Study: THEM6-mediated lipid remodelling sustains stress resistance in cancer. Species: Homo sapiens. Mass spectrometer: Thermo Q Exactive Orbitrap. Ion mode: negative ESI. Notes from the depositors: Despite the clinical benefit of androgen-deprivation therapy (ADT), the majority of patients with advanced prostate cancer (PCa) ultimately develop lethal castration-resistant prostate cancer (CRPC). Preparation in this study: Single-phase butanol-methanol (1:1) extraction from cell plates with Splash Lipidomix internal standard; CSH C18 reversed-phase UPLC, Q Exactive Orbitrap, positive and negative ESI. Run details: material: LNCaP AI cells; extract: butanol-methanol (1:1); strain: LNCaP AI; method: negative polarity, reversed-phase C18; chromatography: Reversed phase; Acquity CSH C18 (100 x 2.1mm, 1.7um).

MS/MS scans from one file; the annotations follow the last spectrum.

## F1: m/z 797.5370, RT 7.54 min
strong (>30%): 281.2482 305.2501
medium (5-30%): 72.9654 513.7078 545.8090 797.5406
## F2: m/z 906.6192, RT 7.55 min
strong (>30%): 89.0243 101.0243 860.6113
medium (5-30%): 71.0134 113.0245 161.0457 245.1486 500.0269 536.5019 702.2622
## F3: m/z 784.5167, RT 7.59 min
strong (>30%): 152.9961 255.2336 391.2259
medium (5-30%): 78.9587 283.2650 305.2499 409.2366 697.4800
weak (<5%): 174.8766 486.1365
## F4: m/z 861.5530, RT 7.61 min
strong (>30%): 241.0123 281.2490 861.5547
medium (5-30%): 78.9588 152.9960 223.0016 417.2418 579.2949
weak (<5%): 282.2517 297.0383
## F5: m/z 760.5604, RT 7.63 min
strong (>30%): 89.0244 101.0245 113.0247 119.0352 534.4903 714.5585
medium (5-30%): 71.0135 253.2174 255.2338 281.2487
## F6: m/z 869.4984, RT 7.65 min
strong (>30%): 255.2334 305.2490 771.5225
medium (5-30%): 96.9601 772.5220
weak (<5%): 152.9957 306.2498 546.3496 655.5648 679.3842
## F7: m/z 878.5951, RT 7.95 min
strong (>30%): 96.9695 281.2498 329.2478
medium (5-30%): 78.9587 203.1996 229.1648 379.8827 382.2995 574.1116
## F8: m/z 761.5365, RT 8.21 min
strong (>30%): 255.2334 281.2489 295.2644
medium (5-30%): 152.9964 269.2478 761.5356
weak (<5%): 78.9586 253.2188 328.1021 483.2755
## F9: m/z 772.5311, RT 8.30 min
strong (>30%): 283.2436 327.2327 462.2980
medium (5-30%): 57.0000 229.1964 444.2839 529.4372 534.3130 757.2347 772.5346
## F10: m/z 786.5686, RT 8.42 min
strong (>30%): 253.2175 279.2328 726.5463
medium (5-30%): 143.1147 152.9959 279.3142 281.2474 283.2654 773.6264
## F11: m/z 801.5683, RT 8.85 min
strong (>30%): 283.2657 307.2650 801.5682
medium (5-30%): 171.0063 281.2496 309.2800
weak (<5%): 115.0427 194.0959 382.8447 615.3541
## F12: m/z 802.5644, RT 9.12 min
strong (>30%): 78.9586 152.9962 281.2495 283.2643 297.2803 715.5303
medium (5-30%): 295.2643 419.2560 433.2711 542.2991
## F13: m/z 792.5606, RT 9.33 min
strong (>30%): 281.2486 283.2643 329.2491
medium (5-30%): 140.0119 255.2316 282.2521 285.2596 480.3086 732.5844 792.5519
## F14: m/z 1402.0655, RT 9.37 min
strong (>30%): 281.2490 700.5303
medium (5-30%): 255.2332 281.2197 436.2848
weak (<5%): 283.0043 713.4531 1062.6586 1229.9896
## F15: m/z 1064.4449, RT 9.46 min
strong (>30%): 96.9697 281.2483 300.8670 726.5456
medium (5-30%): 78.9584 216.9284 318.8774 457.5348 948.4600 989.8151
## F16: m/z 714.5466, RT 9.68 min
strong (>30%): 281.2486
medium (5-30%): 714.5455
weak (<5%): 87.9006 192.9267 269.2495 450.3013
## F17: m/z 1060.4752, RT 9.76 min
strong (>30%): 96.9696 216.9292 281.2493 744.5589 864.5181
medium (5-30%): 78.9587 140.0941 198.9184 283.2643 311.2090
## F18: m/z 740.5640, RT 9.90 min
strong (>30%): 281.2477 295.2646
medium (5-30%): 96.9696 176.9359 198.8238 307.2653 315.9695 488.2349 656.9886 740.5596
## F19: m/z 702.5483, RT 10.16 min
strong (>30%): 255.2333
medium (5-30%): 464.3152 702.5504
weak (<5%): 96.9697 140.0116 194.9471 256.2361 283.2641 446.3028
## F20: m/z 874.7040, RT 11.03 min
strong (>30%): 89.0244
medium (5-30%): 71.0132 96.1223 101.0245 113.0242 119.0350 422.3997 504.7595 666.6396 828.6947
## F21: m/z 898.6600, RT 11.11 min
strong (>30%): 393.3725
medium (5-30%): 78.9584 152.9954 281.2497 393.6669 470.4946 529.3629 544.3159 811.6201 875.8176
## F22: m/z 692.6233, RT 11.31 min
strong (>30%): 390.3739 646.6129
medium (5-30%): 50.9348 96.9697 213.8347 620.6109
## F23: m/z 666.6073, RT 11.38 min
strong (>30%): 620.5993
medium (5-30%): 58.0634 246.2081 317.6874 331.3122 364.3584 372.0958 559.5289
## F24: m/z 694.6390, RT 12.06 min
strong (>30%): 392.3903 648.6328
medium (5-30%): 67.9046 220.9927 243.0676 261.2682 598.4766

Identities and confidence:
F1 (797.5370): C44H78O10P-; most likely C44H79O10P as [M-H]-. No structure assigned. Class: Glycerophospholipids. Confidence 0.96.
F2 (906.6192): The ion is C47H88NO15-. Confidence 0.97.
F3 (784.5167): Level 3: PS 16:0_20:3 | C42H76NO10P | [M-H]-.
F4 (861.5530): phosphatidylinositol; PI 18:1_18:1; C45H83O13P; [M-H]-. Double-bond positions are not determined.
F5 (760.5604): C41H78NO11-; most likely C40H77NO9 as [M+HCOO]-. No structure assigned. Confidence 0.96.
F6 (869.4984): [M+Cl]- of PI 34:2, C43H79O13P. Another ion of the same compound would help confirm this. Confidence 0.91.
F7 (878.5951): C49H85NO10P-; most likely C48H84NO8P as [M+HCOO]-. No structure assigned.
F8 (761.5365): Fragments are those of a phosphatidylglycerol (or its isomer BMP). Mass fits PG 16:0_19:1, C41H79O10P, as [M-H]-.
F9 (772.5311): The ion is C45H75NO7P-.
F10 (786.5686): C43H81NO9P-; most likely C42H80NO7P as [M+HCOO]-. No structure assigned.
F11 (801.5683): C44H82O10P-; most likely C44H83O10P as [M-H]-. No structure assigned. Class: Glycerophospholipids. Confidence 0.99.
F12 (802.5644): [M-H]- of PS 18:1_19:0, C43H82NO10P (rule-based lipid annotation). Double-bond positions are not determined.
F13 (792.5606): PE 18:0_22:5, C45H80NO8P, [M-H]-; phosphatidylethanolamine by its class-specific fragments.
F14 (1402.0655): The ion is C78H151N2O14P2-. Another ion of the same compound would help confirm this.
F15 (1064.4449): No confident match or formula.
F16 (714.5466): C40H77NO7P-; most likely C40H78NO7P as [M-H]-. No structure assigned.
F17 (1060.4752): No confident match or formula.
F18 (740.5640): C42H79NO7P-; most likely C42H80NO7P as [M-H]-. No structure assigned. Class: Glycerophospholipids. Confidence 0.93.
F19 (702.5483): The ion is C39H77NO7P-. Class: Glycerophospholipids. Confidence 0.99.
F20 (874.7040): C49H96NO11-; most likely C48H95NO9 as [M+HCOO]-. No structure assigned.
F21 (898.6600): Lipid: PS 18:1_26:1 (C50H94NO10P, [M-H]-). Chain lengths come from the fragments; sn-positions and double-bond positions are open.
F22 (692.6233): The ion is C43H82NO5-.
F23 (666.6073): The ion is C41H80NO5-.
F24 (694.6390): The ion is C43H84NO5-. Confidence 0.99.
